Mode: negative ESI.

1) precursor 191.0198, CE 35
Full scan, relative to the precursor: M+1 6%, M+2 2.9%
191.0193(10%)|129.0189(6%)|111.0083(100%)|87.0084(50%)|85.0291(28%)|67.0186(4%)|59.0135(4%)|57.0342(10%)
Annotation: Level 2: Citric acid | C6H8O7 | [M-H]- | O=C(O)CC(O)(CC(=O)O)C(=O)O. Class: Carboxylic acids and derivatives. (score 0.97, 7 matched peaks). Eluted at 2.3 min.
Annotated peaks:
  191.0193 precursor
  129.0189 C5H5O4-
  111.0083 C5H3O3-
  87.0084 C3H3O3-
  85.0291 C4H5O2-
  67.0186 C4H3O-
  59.0135 C2H3O2- acetate or sugar cross-ring ion
  57.0342 C3H5O-

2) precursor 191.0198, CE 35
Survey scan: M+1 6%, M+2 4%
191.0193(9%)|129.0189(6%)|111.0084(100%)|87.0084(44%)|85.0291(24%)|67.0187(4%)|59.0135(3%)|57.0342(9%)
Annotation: Putatively Citric acid (C6H8O7, [M-H]-): O=C(O)CC(O)(CC(=O)O)C(=O)O. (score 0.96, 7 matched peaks). Eluted at 2.5 min.
Annotated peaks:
  191.0193 precursor
  129.0189 C5H5O4-
  111.0084 C5H3O3-
  87.0084 C3H3O3-
  85.0291 C4H5O2-
  67.0187 C4H3O-
  59.0135 C2H3O2- acetate or sugar cross-ring ion
  57.0342 C3H5O-

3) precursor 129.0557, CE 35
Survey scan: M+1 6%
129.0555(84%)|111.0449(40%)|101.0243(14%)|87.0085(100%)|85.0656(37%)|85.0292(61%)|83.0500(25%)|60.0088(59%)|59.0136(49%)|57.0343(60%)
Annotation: The ion is C6H9O3-. Eluted at 2.4 min.
Annotated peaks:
  129.0555 precursor
  111.0449 C6H7O2-
  101.0243 C4H5O3-
  87.0085 C3H3O3-
  85.0656 C5H9O-
  85.0292 C4H5O2-
  83.0500 C5H7O-
  59.0136 C2H3O2-
  57.0343 C3H5O-

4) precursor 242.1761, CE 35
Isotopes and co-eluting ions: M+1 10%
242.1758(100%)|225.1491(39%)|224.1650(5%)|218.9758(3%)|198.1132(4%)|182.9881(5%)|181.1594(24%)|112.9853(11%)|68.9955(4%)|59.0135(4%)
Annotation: Ion C13H24NO3-, likely [M-H]- of C13H25NO3; structure open. Likely class: Fatty Acyls. Eluted at 2.4 min.
Structure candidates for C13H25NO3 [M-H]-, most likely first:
  13-amino-13-oxotridecanoic acid, NC(=O)CCCCCCCCCCCC(=O)O (in silico) (0.18)
  other (0.82)
Annotated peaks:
  242.1758 precursor
  225.1491 C13H21O3-
  224.1650 C13H22NO2-
  198.1132 C10H16NO3-
  181.1594 C12H21O-
  59.0135 C2H3O2-

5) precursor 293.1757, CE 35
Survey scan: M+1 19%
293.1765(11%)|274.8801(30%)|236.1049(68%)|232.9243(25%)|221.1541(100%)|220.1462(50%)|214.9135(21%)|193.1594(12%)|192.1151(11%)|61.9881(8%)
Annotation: The ion is C17H25O4-. Likely class: Prenol lipids. Eluted at 2.2 min.
Annotated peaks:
  293.1765 precursor
  236.1049 C13H16O4-•
  221.1541 C14H21O2-
  220.1462 C14H20O2-•
  193.1594 C13H21O-
  192.1151 C12H16O2-•

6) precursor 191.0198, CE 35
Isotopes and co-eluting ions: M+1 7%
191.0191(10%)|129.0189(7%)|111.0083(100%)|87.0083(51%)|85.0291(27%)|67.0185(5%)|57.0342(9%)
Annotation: [M-H]- of Citric acid (C6H8O7); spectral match. O=C(O)CC(O)(CC(=O)O)C(=O)O. Class: Organic acids and derivatives / Carboxylic acids and derivatives. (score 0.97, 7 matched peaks). Eluted at 2.2 min.
Annotated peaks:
  191.0191 precursor
  129.0189 C5H5O4-
  111.0083 C5H3O3-
  87.0083 C3H3O3-
  85.0291 C4H5O2-
  67.0185 C4H3O-
  57.0342 C3H5O-

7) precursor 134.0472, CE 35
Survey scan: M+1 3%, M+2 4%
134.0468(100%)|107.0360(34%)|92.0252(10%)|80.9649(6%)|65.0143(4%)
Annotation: C5H5N5, seen as [M-H]-; assigned to Adenine, Nc1nc[nH]c2ncnc1-2. Eluted at 2.3 min.
Structure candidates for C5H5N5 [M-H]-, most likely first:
  Adenine, Nc1nc[nH]c2ncnc1-2 (0.93)
  other (0.07)
Annotated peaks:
  134.0468 precursor
  107.0360 C4H3N4-
  92.0252 C4H2N3-
  65.0143 C3HN2-

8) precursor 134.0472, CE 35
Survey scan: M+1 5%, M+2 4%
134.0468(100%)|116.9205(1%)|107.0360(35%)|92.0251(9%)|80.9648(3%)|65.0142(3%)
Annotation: C5H5N5, seen as [M-H]-; assigned to Adenine, Nc1nc[nH]c2ncnc1-2. Eluted at 2.5 min.
Structure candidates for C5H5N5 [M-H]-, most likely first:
  Adenine, Nc1nc[nH]c2ncnc1-2 (0.94)
  other (0.06)
Annotated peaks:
  134.0468 precursor
  107.0360 C4H3N4-
  92.0251 C4H2N3-
  65.0142 C3HN2-

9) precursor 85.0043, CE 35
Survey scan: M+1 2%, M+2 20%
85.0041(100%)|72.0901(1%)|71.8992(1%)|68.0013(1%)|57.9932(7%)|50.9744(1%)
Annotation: Ion C2HN2O2-, likely [M-H]- of C2H2N2O2; structure open. Eluted at 2.4 min.
Structure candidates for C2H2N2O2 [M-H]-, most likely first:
  1-cyano-N-hydroxyformamide, N#CC(=O)NO (0.29)
  Furoxan, [O-][n+]1ccno1 (0.05)
  other (0.66)
Annotated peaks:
  85.0041 precursor
  68.0013 C2N2O-•
  57.9932 CNO2-

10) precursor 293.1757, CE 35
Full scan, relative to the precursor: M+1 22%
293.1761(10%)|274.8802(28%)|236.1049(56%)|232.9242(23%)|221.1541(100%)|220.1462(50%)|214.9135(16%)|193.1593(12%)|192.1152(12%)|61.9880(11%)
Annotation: The ion is C17H25O4-. Likely class: Prenol lipids. Eluted at 2.6 min.
Annotated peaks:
  293.1761 precursor
  236.1049 C13H16O4-•
  221.1541 C14H21O2-
  220.1462 C14H20O2-•
  193.1593 C13H21O-
  192.1152 C12H16O2-•

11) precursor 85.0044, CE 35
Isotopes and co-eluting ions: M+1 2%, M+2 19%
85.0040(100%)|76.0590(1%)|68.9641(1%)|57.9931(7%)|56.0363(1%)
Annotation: Ion C2HN2O2-, likely [M-H]- of C2H2N2O2; structure open. Eluted at 2.4 min.
Structure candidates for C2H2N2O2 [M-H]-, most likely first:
  1-cyano-N-hydroxyformamide, N#CC(=O)NO (0.14)
  other (0.86)
Annotated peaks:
  85.0040 precursor
  57.9931 CNO2-

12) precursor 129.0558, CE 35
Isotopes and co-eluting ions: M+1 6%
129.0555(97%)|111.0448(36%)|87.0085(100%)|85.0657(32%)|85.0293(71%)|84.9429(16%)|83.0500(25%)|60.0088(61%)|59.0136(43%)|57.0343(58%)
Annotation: The ion is C6H9O3-. Eluted at 2.1 min.
Annotated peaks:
  129.0555 precursor
  111.0448 C6H7O2-
  87.0085 C3H3O3-
  85.0657 C5H9O-
  85.0293 C4H5O2-
  83.0500 C5H7O-
  59.0136 C2H3O2-
  57.0343 C3H5O-

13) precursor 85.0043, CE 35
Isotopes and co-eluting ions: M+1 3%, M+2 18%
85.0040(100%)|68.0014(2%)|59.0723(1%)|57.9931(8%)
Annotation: Ion C2HN2O2-, likely [M-H]- of C2H2N2O2; structure open. Eluted at 2.6 min.
Structure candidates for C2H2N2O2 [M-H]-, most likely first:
  1-cyano-N-hydroxyformamide, N#CC(=O)NO (0.14)
  other (0.86)
Annotated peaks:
  85.0040 precursor
  68.0014 C2N2O-•
  57.9931 CNO2-

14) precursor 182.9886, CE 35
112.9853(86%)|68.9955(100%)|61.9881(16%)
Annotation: The ion is C3HF6O2-. Likely class: Organooxygen compounds. Eluted at 2.4 min.
Annotated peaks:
  112.9853 C2F3O2-
  68.9955 CF3-

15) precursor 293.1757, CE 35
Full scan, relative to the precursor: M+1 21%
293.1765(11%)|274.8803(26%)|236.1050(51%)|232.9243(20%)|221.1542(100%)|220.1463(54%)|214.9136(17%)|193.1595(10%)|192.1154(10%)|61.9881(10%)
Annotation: The ion is C17H25O4-. Likely class: Prenol lipids. Eluted at 2.3 min.
Annotated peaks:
  293.1765 precursor
  236.1050 C13H16O4-•
  221.1542 C14H21O2-
  220.1463 C14H20O2-•
  193.1595 C13H21O-
  192.1154 C12H16O2-•

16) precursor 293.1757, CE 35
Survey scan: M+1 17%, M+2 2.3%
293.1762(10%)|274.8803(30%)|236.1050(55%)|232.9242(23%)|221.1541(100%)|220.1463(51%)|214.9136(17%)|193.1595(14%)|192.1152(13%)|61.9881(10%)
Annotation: Ion C17H25O4-, likely [M-H]- of C17H26O4; structure open. Eluted at 2.1 min.
Structure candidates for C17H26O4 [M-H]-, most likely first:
  CC(C)(C)C1=CC(O)(CCC(=O)O)C=C(C(C)(C)C)C1=O (0.30)
  2-(3,5-ditert-butyl-4-hydroxyphenoxy)propanoic acid, CC(Oc1cc(C(C)(C)C)c(O)c(C(C)(C)C)c1)C(=O)O (0.04)
  CCOC(=O)C1=CC(O)(C(C)(C)C)C(=O)C(C(C)(C)C)=C1 (0.03)
  other (0.63)
Annotated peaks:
  293.1762 precursor
  236.1050 C13H16O4-•
  221.1541 C14H21O2-
  220.1463 C14H20O2-•
  193.1595 C13H21O-
  192.1152 C12H16O2-•

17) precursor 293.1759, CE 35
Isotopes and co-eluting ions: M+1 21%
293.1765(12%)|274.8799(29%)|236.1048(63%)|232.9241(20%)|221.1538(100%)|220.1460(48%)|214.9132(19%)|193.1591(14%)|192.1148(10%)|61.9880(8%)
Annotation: The ion is C17H25O4-. Likely class: Prenol lipids. Eluted at 2.2 min.
Annotated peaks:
  293.1765 precursor
  236.1048 C13H16O4-•
  221.1538 C14H21O2-
  220.1460 C14H20O2-•
  193.1591 C13H21O-

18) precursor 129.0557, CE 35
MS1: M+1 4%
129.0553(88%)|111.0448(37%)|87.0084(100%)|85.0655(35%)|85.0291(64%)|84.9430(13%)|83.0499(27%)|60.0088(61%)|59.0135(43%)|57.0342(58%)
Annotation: The ion is C6H9O3-. Eluted at 2.2 min.
Annotated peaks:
  129.0553 precursor
  111.0448 C6H7O2-
  87.0084 C3H3O3-
  85.0655 C5H9O-
  85.0291 C4H5O2-
  83.0499 C5H7O-
  59.0135 C2H3O2-
  57.0342 C3H5O-

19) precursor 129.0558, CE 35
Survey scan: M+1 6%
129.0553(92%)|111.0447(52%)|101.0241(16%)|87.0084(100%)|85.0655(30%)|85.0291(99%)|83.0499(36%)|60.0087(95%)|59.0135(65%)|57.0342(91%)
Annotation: The ion is C6H9O3-. Eluted at 2.5 min.
Annotated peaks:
  129.0553 precursor
  111.0447 C6H7O2-
  101.0241 C4H5O3-
  87.0084 C3H3O3-
  85.0655 C5H9O-
  85.0291 C4H5O2-
  83.0499 C5H7O-
  59.0135 C2H3O2-
  57.0342 C3H5O-

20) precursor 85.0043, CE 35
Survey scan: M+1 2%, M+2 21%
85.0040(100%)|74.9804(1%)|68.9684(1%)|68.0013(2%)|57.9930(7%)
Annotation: Ion C2HN2O2-, likely [M-H]- of C2H2N2O2; structure open. Eluted at 2.3 min.
Structure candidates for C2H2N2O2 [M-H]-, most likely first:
  1-cyano-N-hydroxyformamide, N#CC(=O)NO (0.29)
  Furoxan, [O-][n+]1ccno1 (0.13)
  other (0.58)
Annotated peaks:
  85.0040 precursor
  68.0013 C2N2O-•
  57.9930 CNO2-

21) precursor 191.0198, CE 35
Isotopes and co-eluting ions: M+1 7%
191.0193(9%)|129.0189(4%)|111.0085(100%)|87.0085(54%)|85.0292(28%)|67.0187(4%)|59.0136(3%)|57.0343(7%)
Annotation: [M-H]-, C6H8O7, O=C(O)CC(O)(CC(=O)O)C(=O)O, Citric acid [level 2]. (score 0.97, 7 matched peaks). Eluted at 2.1 min.
Annotated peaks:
  191.0193 precursor
  129.0189 C5H5O4-
  111.0085 C5H3O3-
  87.0085 C3H3O3-
  85.0292 C4H5O2-
  67.0187 C4H3O-
  59.0136 C2H3O2- acetate or sugar cross-ring ion
  57.0343 C3H5O-

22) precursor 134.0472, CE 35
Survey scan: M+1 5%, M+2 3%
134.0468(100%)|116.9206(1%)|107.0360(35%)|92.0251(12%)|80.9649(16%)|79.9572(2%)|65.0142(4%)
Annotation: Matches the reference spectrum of Adenine. Formula C5H5N5, ion [M-H]-, structure Nc1ncnc2[nH]cnc12. A positional isomer or stereoisomer could give the same spectrum. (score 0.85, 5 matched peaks). Eluted at 2.1 min.
Annotated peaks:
  134.0468 precursor
  107.0360 C4H3N4-
  92.0251 C4H2N3-
  65.0142 C3HN2-

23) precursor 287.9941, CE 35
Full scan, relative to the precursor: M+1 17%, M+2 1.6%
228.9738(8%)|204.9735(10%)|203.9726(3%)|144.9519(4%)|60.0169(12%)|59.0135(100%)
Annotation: No confident match or formula. Eluted at 2.2 min.

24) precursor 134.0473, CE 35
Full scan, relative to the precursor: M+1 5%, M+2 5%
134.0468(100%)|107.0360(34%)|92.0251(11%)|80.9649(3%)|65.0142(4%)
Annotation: C5H5N5, seen as [M-H]-; assigned to Adenine, Nc1nc[nH]c2ncnc1-2. Eluted at 2.4 min.
Structure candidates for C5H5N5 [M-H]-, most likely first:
  Adenine, Nc1nc[nH]c2ncnc1-2 (0.95)
  other (0.05)
Annotated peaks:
  134.0468 precursor
  107.0360 C4H3N4-
  92.0251 C4H2N3-
  65.0142 C3HN2-

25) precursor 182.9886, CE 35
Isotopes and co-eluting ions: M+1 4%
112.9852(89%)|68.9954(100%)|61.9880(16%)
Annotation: The ion is C3HF6O2-. Likely class: Organooxygen compounds. Eluted at 2.5 min.
Annotated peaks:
  112.9852 C2F3O2-
  68.9954 CF3-

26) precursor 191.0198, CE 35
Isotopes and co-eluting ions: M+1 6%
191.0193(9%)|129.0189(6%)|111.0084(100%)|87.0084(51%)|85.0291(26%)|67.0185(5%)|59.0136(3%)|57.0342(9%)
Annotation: Neutral formula C6H8O7 ([M-H]-); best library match Citric acid, SMILES O=C(O)CC(O)(CC(=O)O)C(=O)O. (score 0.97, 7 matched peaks). Eluted at 2.4 min.
Annotated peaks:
  191.0193 precursor
  129.0189 C5H5O4-
  111.0084 C5H3O3-
  87.0084 C3H3O3-
  85.0291 C4H5O2-
  67.0185 C4H3O-
  59.0136 C2H3O2- acetate or sugar cross-ring ion
  57.0342 C3H5O-

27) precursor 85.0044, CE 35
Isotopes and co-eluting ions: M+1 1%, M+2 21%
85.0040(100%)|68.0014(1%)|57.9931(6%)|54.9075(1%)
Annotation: Ion C2HN2O2-, likely [M-H]- of C2H2N2O2; structure open. Eluted at 2.0 min.
Structure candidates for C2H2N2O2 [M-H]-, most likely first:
  1-cyano-N-hydroxyformamide, N#CC(=O)NO (0.32)
  Furoxan, [O-][n+]1ccno1 (0.09)
  other (0.59)
Annotated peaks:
  85.0040 precursor
  68.0014 C2N2O-•
  57.9931 CNO2-

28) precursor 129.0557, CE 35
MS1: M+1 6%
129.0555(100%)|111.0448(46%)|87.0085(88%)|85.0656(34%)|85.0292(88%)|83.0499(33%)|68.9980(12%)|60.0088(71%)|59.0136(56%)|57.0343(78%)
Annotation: The ion is C6H9O3-. Eluted at 2.3 min.
Annotated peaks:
  129.0555 precursor
  111.0448 C6H7O2-
  87.0085 C3H3O3-
  85.0656 C5H9O-
  85.0292 C4H5O2-
  83.0499 C5H7O-
  68.9980 C3HO2-
  59.0136 C2H3O2-
  57.0343 C3H5O-

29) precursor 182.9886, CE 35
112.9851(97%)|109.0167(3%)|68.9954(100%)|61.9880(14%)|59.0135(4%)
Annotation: The ion is C3HF6O2-. Likely class: Organooxygen compounds. Eluted at 2.1 min.
Annotated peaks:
  112.9851 C2F3O2-
  68.9954 CF3-

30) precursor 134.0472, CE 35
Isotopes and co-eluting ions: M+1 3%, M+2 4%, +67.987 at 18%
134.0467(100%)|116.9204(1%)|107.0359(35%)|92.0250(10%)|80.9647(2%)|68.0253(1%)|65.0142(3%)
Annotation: C5H5N5, seen as [M-H]-; assigned to Adenine, Nc1nc[nH]c2ncnc1-2. Eluted at 2.6 min.
Structure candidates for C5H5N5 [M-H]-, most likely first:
  Adenine, Nc1nc[nH]c2ncnc1-2 (0.95)
  other (0.05)
Annotated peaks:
  134.0467 precursor
  107.0359 C4H3N4-
  92.0250 C4H2N3-
  65.0142 C3HN2-

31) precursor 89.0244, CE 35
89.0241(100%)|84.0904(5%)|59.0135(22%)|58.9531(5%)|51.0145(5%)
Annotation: Ion C3H5O3-, likely [M-H]- of C3H6O3; structure open. Eluted at 2.4 min.
Structure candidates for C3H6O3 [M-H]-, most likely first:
  3-hydroxypropionic acid, O=C(O)CCO (0.36)
  Methoxyacetic acid, COCC(=O)O (0.12)
  3-(hydroxymethyl)oxiran-2-ol, OCC1OC1O (0.08)
  other (0.44)
Annotated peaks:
  89.0241 precursor
  59.0135 C2H3O2-

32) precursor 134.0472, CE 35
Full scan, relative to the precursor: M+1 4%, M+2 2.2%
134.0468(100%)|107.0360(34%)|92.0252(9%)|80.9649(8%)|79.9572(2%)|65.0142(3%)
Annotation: C5H5N5, seen as [M-H]-; assigned to Adenine, Nc1nc[nH]c2ncnc1-2. Eluted at 2.2 min.
Structure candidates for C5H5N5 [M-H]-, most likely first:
  Adenine, Nc1nc[nH]c2ncnc1-2 (0.93)
  other (0.07)
Annotated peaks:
  134.0468 precursor
  107.0360 C4H3N4-
  92.0252 C4H2N3-
  65.0142 C3HN2-

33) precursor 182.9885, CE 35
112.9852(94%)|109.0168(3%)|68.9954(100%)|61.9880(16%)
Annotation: The ion is C3HF6O2-. Likely class: Organooxygen compounds. Eluted at 2.6 min.
Annotated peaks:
  112.9852 C2F3O2-
  68.9954 CF3-

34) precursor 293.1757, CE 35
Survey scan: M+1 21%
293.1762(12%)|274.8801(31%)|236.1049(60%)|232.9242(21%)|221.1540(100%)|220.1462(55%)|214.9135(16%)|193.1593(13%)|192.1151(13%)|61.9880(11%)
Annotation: The ion is C17H25O4-. Eluted at 2.5 min.
Annotated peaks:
  293.1762 precursor
  236.1049 C13H16O4-•
  221.1540 C14H21O2-
  220.1462 C14H20O2-•
  193.1593 C13H21O-
  192.1151 C12H16O2-•

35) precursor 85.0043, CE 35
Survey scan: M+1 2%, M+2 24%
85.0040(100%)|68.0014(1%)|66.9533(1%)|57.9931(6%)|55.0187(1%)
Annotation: Ion C2HN2O2-, likely [M-H]- of C2H2N2O2; structure open. Eluted at 2.1 min.
Structure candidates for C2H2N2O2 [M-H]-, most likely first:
  1-cyano-N-hydroxyformamide, N#CC(=O)NO (0.30)
  Furoxan, [O-][n+]1ccno1 (0.12)
  2-oxido-1,2,4-oxadiazol-2-ium, [O-][n+]1cnco1 (0.03)
  other (0.55)
Annotated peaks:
  85.0040 precursor
  68.0014 C2N2O-•
  57.9931 CNO2-

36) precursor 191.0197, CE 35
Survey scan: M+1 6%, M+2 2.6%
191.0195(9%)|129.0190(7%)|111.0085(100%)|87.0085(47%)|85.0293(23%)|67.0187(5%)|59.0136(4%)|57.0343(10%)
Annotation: Neutral formula C6H8O7 ([M-H]-); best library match Citric acid, SMILES O=C(O)CC(O)(CC(=O)O)C(=O)O. Compound class: Organic acids and derivatives > Carboxylic acids and derivatives. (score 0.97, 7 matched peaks). Eluted at 2.3 min.
Annotated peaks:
  191.0195 precursor
  129.0190 C5H5O4-
  111.0085 C5H3O3-
  87.0085 C3H3O3-
  85.0293 C4H5O2-
  67.0187 C4H3O-
  59.0136 C2H3O2- acetate or sugar cross-ring ion
  57.0343 C3H5O-

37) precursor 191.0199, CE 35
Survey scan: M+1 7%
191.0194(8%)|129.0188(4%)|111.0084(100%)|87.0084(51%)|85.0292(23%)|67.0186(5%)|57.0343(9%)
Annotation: Level 2: Citric acid | C6H8O7 | [M-H]- | O=C(O)CC(O)(CC(=O)O)C(=O)O Regioisomers cannot be ruled out by MS2. Compound class: Carboxylic acids and derivatives. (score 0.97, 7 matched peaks). Eluted at 2.6 min.
Annotated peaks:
  191.0194 precursor
  129.0188 C5H5O4-
  111.0084 C5H3O3-
  87.0084 C3H3O3-
  85.0292 C4H5O2-
  67.0186 C4H3O-
  57.0343 C3H5O-

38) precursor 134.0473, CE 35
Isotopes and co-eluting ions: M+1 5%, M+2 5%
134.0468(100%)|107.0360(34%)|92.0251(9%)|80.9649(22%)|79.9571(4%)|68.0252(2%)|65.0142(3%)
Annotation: C5H5N5, seen as [M-H]-; assigned to Adenine, Nc1nc[nH]c2ncnc1-2. Eluted at 2.1 min.
Structure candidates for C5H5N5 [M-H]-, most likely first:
  Adenine, Nc1nc[nH]c2ncnc1-2 (0.90)
  other (0.10)
Annotated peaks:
  134.0468 precursor
  107.0360 C4H3N4-
  92.0251 C4H2N3-
  65.0142 C3HN2-

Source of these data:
Organism: Homo sapiens
MS platform: Thermo Orbitrap Fusion Lumos Tribrid
Preparation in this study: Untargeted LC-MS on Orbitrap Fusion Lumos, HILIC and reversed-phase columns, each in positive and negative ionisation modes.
Material: pre-infusion CD19 CAR-T cells
Clinical group: leukemia
Method: HILIC negative mode
Sample: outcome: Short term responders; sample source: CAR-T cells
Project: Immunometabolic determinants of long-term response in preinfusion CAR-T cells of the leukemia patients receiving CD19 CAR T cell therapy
